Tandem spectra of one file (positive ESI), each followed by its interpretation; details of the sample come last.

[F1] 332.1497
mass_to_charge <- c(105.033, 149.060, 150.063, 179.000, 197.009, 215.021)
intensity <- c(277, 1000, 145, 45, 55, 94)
assignment <- c("C7H5O+ benzoyl", "C9H9O2+", NA, NA, NA, NA)
Best structure, with high confidence: Diethylene glycol dibenzoate, O=C(OCCOCCOC(=O)c1ccccc1)c1ccccc1 (C18H18O5, [M+NH4]+). Class: Benzene and substituted derivatives. It comes off at 437 s.
Ranked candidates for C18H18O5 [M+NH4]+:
- Diethylene glycol dibenzoate, O=C(OCCOCCOC(=O)c1ccccc1)c1ccccc1 (97%)
- not listed (3%)

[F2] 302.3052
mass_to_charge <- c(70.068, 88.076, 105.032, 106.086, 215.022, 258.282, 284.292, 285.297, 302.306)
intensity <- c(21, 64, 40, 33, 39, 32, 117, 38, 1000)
assignment <- c(NA, NA, NA, NA, NA, "C16H36NO+ (C2H4O lost)", "C18H38NO+ (H2O lost)", NA, "precursor")
The ion is C18H40NO2+. It comes off at 363 s.

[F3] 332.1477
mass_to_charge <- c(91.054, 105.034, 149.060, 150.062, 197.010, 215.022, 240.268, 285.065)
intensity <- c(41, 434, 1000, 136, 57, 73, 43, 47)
assignment <- c("C7H7+", "C7H5O+ benzoyl", "C9H9O2+", NA, NA, NA, NA, NA)
Best structure, with high confidence: Diethylene glycol dibenzoate, O=C(OCCOCCOC(=O)c1ccccc1)c1ccccc1 (C18H18O5, [M+NH4]+). Class: Benzene and substituted derivatives. It comes off at 448 s.
Ranked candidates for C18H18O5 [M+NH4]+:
- Diethylene glycol dibenzoate, O=C(OCCOCCOC(=O)c1ccccc1)c1ccccc1 (96%)
- not listed (4%)

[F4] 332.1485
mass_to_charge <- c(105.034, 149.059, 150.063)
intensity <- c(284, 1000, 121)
assignment <- c("C7H5O+ benzoyl", "C9H9O2+", NA)
Best structure, with high confidence: Diethylene glycol dibenzoate, O=C(OCCOCCOC(=O)c1ccccc1)c1ccccc1 (C18H18O5, [M+NH4]+). Class: Benzene and substituted derivatives. It comes off at 295 s.
Ranked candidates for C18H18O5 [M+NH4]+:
- Diethylene glycol dibenzoate, O=C(OCCOCCOC(=O)c1ccccc1)c1ccccc1 (97%)
- not listed (3%)

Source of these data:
Mass spectrometer: maXis
This injection: run type: blank; method: C18 RP-UPLC maXis Impact positive mode
Keywords: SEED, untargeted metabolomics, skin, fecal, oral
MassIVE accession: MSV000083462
